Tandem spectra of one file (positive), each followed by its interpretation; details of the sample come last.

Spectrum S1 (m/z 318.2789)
91.0548|44 <C7H7+>
226.2165|29 <C14H28NO+>
272.1721|1
295.1044|1
318.2791|100 <precursor>
-> The ion is C21H36NO+. Estimated probability 1.00. tR 7.8 min.

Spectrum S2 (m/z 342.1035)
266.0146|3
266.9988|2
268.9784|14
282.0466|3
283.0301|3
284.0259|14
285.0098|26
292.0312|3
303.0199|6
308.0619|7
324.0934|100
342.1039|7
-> Unknown. tR 7.8 min.

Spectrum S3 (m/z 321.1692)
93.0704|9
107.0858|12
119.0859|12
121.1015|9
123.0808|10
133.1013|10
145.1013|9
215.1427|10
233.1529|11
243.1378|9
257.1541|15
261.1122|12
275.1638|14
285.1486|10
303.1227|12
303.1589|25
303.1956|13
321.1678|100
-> No annotation. tR 7.2 min.

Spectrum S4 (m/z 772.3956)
83.0497|8 <C5H7O+>
111.0442|16 <C6H7O2+>
127.0755|3
129.0547|5 <C6H9O3+>
155.0703|100 <C8H11O3+>
173.0811|37 <C8H13O4+>
199.0967|4
216.1483|2
217.1071|48 <C10H17O5+>
217.1274|4
261.1342|20 <C12H21O6+>
389.1826|11
433.2060|44
477.2310|6
649.3055|14
-> Likely formula C34H58O18 ([M+NH4]+, ion C34H62NO18+). Estimated probability 0.91. tR 7.6 min.

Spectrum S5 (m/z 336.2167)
133.1014|21 <C10H13+>
161.0962|20 <C11H13O+>
171.1165|28 <C13H15+>
173.1328|18 <C13H17+>
199.1120|27
201.1273|68 <C14H17O+>
203.1434|36 <C14H19O+>
217.1577|19
227.1427|22 <C16H19O+>
229.1436|42 <C12H21O4+>
245.1173|19
245.1534|43 <C16H21O2+>
255.1745|48 <C18H23O+>
277.1804|37 <C17H25O3+>
283.1686|29
301.1791|83
319.1900|100 <C19H27O4+>
336.2209|41 <precursor>
-> Likely formula C19H26O4 ([M+NH4]+, ion C19H30NO4+). Estimated probability 0.97. tR 8.3 min.

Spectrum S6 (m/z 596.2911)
81.0342|4
83.0499|8 <C5H7O+>
95.0862|4
101.0604|5 <C5H9O2+>
111.0444|19 <C6H7O2+>
129.0548|6 <C6H9O3+>
155.0703|85 <C8H11O3+>
167.0703|4
173.0809|100 <C8H13O4+>
199.0966|4 <C10H15O4+>
217.1070|99 <C10H17O5+>
226.1799|4
266.1732|5
345.1547|15 <C16H25O8+>
389.1806|27 <C18H29O9+>
433.2059|32
460.9513|5
561.2518|12
-> Likely formula C26H42O14 ([M+NH4]+, ion C26H46NO14+). Estimated probability 0.91. tR 7.4 min.
Possible structures for C26H42O14 [M+NH4]+ (probability): 19% O=C(O)CCCCC(=O)OCCOCCOC(=O)CCCCC(=O)OCCOCCOC(=O)CCCCC(=O)O (in silico); 81% something else

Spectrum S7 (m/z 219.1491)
83.0861|6 <C6H11+>
94.0656|75 <C6H8N+>
95.0496|2
100.1125|6 <C6H14N+>
120.0445|2
137.0709|40 <C7H9N2O+>
219.1491|100 <precursor>
-> The ion is C13H19N2O+. Estimated probability 1.00. tR 8.3 min.

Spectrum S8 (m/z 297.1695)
93.0703|23 <C7H9+>
95.0860|42 <C7H11+>
97.0653|49 <C6H9O+>
99.0445|100 <C5H7O2+>
107.0860|32 <C8H11+>
109.0653|21 <C7H9O+>
109.1015|22 <C8H13+>
119.0856|27 <C9H11+>
123.0807|41 <C8H11O+>
133.1011|22 <C10H13+>
139.0753|25 <C8H11O2+>
159.1170|22 <C12H15+>
169.0860|24 <C9H13O3+>
232.9283|23
233.1541|27 <C15H21O2+>
261.1497|24 <C16H21O3+>
279.1597|29 <C16H23O4+>
297.1680|23 <precursor>
-> The ion is C16H25O5+. Estimated probability 0.97. tR 7.4 min.

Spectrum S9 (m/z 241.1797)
81.0704|14 <C6H9+>
83.0862|11 <C6H11+>
95.0860|28 <C7H11+>
99.0445|22 <C5H7O2+>
107.0859|47 <C8H11+>
109.1015|100 <C8H13+>
121.1014|26 <C9H13+>
123.1170|12 <C9H15+>
147.1169|19 <C11H15+>
153.0910|11 <C9H13O2+>
161.1325|17 <C12H17+>
163.1119|10 <C11H15O+>
163.1481|71 <C12H19+>
165.1274|17 <C11H17O+>
177.1637|13 <C13H21+>
187.1481|18 <C14H19+>
205.1587|41 <C14H21O+>
223.1692|58 <C14H23O2+>
-> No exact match. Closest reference: 7-methylidene-10-oxo-4-propan-2-ylundec-5-enoic acid, C=C(C=CC(CCC(=O)O)C(C)C)CCC(C)=O ([M+H]+ 253.1798), shifted by -12.0000 (-C). That gives C14H24O3 ([M+H]+). Treat the relationship as a lead only. tR 8.4 min.

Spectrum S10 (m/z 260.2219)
81.0704|5 <C6H9+>
88.0762|55 <C4H10NO+>
94.0657|11 <C6H8N+>
95.0861|7 <C7H11+>
106.0866|100 <C4H12NO2+>
109.1016|4
113.0600|7 <C6H9O2+>
113.0962|3
123.1170|3
127.0753|6 <C7H11O2+>
137.0713|5
189.1641|5 <C14H21+>
199.1693|29 <C12H23O2+>
207.1746|5 <C14H23O+>
219.1492|27
225.1830|4
242.2115|4
260.2198|8 <precursor>
-> Likely formula C14H29NO3 ([M+H]+, ion C14H30NO3+). Estimated probability 0.90. tR 8.3 min.
Possible structures for C14H29NO3 [M+H]+ (probability): 43% N,N-bis(2-hydroxyethyl)decanamide, CCCCCCCCCC(=O)N(CCO)CCO; 57% something else

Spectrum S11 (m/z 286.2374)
81.0705|33 <C6H9+>
93.0704|23 <C7H9+>
95.0859|68 <C7H11+>
107.0861|31 <C8H11+>
109.1016|66 <C8H13+>
119.0862|22 <C9H11+>
121.1016|28 <C9H13+>
141.0914|25 <C8H13O2+>
147.1171|22 <C11H15+>
149.1324|24 <C11H17+>
163.1486|25
177.1637|30 <C13H21+>
205.1585|42 <C14H21O+>
223.1694|100 <C14H23O2+>
233.1541|59
241.1802|31 <C14H25O3+>
251.1638|63
269.1738|60
-> Tentative composition C16H32NO3+. Estimated probability 0.78. tR 8.6 min.

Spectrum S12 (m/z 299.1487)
109.1016|12 <C8H13+>
131.0857|13 <C10H11+>
133.1012|15 <C10H13+>
145.1012|33 <C11H13+>
149.0961|33 <C10H13O+>
161.0961|24 <C11H13O+>
163.1118|15 <C11H15O+>
165.0910|100 <C10H13O2+>
189.0910|63 <C12H13O2+>
191.1065|20 <C12H15O2+>
205.1223|59 <C13H17O2+>
207.1016|14 <C12H15O3+>
221.1172|56 <C13H17O3+>
223.1326|15 <C13H19O3+>
225.1120|36 <C12H17O4+>
235.0963|36 <C13H15O4+>
249.1122|30 <C14H17O4+>
267.1227|23 <C14H19O5+>
-> The ion is C15H23O6+. Estimated probability 1.00. tR 8.5 min.

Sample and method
Source given for the study: environmental samples
Mass spectrometer: Q Exactive
Material: seawater dissolved organic matter
Depth (m): 10
Extract: solid phase extraction (PPL), methanol elution
Method: C18 reverse phase, Q Exactive
Setting: reef
Data set: DOM samples from Aruba 2019
Tags: dissolved organic matter
Repository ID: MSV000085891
